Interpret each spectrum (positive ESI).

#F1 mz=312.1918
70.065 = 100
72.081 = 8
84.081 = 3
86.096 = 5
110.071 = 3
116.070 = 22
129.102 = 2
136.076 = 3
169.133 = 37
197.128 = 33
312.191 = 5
Ion C15H26N3O4+, likely [M+H]+ of C15H25N3O4; structure open. tR 3.2 min.
Candidates for C15H25N3O4 [M+H]+, with the chance of each: Pro-Val-Pro, CC(C)C(NC(=O)C1CCCN1)C(=O)N1CCCC1C(=O)O 30% | Val-pro-pro, CC(C)C(N)C(=O)N1CCCC1C(=O)N1CCCC1C(=O)O 12% | not listed 58%
Peak assignments: 70.065 C4H8N+ | 72.081 C4H10N+ | 86.096 C5H12N+ | 116.070 C5H10NO2+ | 169.133 C9H17N2O+ | 197.128 C10H17N2O2+ | 312.191 precursor

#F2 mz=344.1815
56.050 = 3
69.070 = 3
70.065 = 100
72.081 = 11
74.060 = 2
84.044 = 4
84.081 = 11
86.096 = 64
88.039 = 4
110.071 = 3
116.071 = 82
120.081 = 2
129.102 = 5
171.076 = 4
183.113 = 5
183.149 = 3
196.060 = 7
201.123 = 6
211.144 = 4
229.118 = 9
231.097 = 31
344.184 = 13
Ion C15H26N3O6+, likely [M+H]+ of C15H25N3O6; structure open. Class: Polypeptides. tR 3.1 min.
Candidates for C15H25N3O6 [M+H]+, with the chance of each: Ile-Asp-Pro, CCC(C)C(N)C(=O)NC(CC(=O)O)C(=O)N1CCCC1C(=O)O 49% | Leu-Asp-Pro, CC(C)CC(N)C(=O)NC(CC(=O)O)C(=O)N1CCCC1C(=O)O 11% | not listed 40%
Peak assignments: 70.065 C4H8N+ | 72.081 C4H10N+ | 84.081 C5H10N+ | 86.096 C5H12N+ | 88.039 C3H6NO2+ | 116.071 C5H10NO2+ | 129.102 C6H13N2O+ | 183.113 C9H15N2O2+ | 196.060 C9H10NO4+ | 201.123 C9H17N2O3+ | 211.144 C11H19N2O2+ | 229.118 C10H17N2O4+ | 231.097 C9H15N2O5+ | 344.184 precursor

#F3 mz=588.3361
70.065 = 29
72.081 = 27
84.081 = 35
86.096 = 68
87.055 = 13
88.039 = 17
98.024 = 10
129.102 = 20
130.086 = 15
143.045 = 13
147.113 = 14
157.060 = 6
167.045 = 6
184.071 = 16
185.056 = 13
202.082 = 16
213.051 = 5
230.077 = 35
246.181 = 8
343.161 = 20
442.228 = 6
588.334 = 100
Ion C25H46N7O9+, likely [M+H]+ of C25H45N7O9; structure open. Class: Carboxylic acids and derivatives. tR 3.1 min.
Peak assignments: 70.065 C4H8N+ | 72.081 C4H10N+ | 84.081 C5H10N+ | 86.096 C5H12N+ | 87.055 C3H7N2O+ | 88.039 C3H6NO2+ | 98.024 C4H4NO2+ | 129.102 C6H13N2O+ | 130.086 C6H12NO2+ | 143.045 C5H7N2O3+ | 147.113 C6H15N2O2+ | 157.060 C6H9N2O3+ | 167.045 C7H7N2O3+ | 184.071 C7H10N3O3+ | 202.082 C7H12N3O4+ | 213.051 C8H9N2O5+ | 230.077 C8H12N3O5+ | 246.181 C11H24N3O3+ | 343.161 C14H23N4O6+ | 442.228 C19H32N5O7+ | 588.334 precursor

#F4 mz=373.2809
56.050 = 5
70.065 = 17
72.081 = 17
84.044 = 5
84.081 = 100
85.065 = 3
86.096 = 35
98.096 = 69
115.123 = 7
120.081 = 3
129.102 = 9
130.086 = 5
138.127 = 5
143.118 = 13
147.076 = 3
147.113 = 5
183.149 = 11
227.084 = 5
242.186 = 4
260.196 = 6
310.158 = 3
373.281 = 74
Ion C18H37N4O4+, likely [M+H]+ of C18H36N4O4; structure open. tR 3.1 min.
Peak assignments: 56.050 C3H6N+ | 70.065 C4H8N+ | 72.081 C4H10N+ | 84.044 C4H6NO+ | 84.081 C5H10N+ | 86.096 C5H12N+ | 98.096 C6H12N+ | 115.123 C6H15N2+ | 129.102 C6H13N2O+ | 130.086 C6H12NO2+ | 138.127 C9H16N+ | 143.118 C7H15N2O+ | 147.113 C6H15N2O2+ | 183.149 C10H19N2O+ | 260.196 C12H26N3O3+ | 373.281 precursor

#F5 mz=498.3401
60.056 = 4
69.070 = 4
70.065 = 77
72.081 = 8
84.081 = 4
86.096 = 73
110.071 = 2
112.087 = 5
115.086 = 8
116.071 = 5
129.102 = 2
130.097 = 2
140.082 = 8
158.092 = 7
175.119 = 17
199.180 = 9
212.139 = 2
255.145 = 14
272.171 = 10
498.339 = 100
Composition C23H44N7O5+; not identified further. Class: Polypeptides. tR 3.2 min.
Peak assignments: 69.070 C5H9+ | 70.065 C4H8N+ | 72.081 C4H10N+ | 84.081 C5H10N+ | 86.096 C5H12N+ | 112.087 C5H10N3+ | 115.086 C5H11N2O+ | 116.071 C5H10NO2+ | 140.082 C6H10N3O+ | 158.092 C6H12N3O2+ | 175.119 C6H15N4O2+ | 199.180 C11H23N2O+ | 255.145 C11H19N4O3+ | 272.171 C11H22N5O3+ | 498.339 precursor

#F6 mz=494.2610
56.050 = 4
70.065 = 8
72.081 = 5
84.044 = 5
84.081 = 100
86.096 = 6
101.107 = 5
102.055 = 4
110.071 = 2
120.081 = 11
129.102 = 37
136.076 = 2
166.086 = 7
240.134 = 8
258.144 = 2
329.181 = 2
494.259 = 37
Composition C23H36N5O7+; not identified further. Class: Carboxylic acids and derivatives. tR 3.1 min.
Peak assignments: 70.065 C4H8N+ | 72.081 C4H10N+ | 84.044 C4H6NO+ | 84.081 C5H10N+ | 86.096 C5H12N+ | 101.107 C5H13N2+ | 102.055 C4H8NO2+ | 120.081 C8H10N+ | 129.102 C6H13N2O+ | 166.086 C9H12NO2+ | 240.134 C11H18N3O3+ | 494.259 precursor

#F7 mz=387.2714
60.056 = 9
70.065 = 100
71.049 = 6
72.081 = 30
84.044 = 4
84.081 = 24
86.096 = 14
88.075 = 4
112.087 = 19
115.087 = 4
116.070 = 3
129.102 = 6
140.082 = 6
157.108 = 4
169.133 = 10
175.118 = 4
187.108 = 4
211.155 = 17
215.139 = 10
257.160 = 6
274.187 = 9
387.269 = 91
Ion C17H35N6O4+, likely [M+H]+ of C17H34N6O4; structure open. Class: Polypeptides. tR 3.1 min.
Peak assignments: 70.065 C4H8N+ | 71.049 C4H7O+ | 72.081 C4H10N+ | 84.044 C4H6NO+ | 84.081 C5H10N+ | 86.096 C5H12N+ | 112.087 C5H10N3+ | 115.087 C5H11N2O+ | 129.102 C6H13N2O+ | 140.082 C6H10N3O+ | 157.108 C6H13N4O+ | 169.133 C9H17N2O+ | 187.108 C8H15N2O3+ | 211.155 C10H19N4O+ | 215.139 C10H19N2O3+ | 257.160 C11H21N4O3+ | 274.187 C11H24N5O3+ | 387.269 precursor

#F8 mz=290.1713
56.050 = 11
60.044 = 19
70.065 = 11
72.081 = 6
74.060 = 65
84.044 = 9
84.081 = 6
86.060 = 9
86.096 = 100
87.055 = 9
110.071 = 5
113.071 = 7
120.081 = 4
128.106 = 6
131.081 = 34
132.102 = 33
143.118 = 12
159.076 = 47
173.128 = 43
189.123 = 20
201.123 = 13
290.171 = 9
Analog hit: Ser-Ile | CCC(C)C(NC(=O)C(N)CO)C(=O)O | [M+H]+ | delta +71.0371 | +C3H5NO. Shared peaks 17, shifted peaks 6. Formula C12H23N3O5, [M+H]+. Treat the relationship as a lead only. tR 3.2 min.
Peak assignments: 56.050 C3H6N+ | 60.044 C2H6NO+ | 70.065 C4H8N+ | 72.081 C4H10N+ | 74.060 C3H8NO+ | 84.044 C4H6NO+ | 84.081 C5H10N+ | 86.096 C5H12N+ | 87.055 C3H7N2O+ | 110.071 C5H8N3+ | 128.106 C7H14NO+ | 131.081 C5H11N2O2+ | 132.102 C6H14NO2+ | 143.118 C7H15N2O+ | 159.076 C6H11N2O3+ | 173.128 C8H17N2O2+ | 189.123 C8H17N2O3+ | 201.123 C9H17N2O3+ (C3H7NO2 lost) | 290.171 precursor

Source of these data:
Sample origin: Mus musculus
Mass spectrometer: Q Exactive
Title: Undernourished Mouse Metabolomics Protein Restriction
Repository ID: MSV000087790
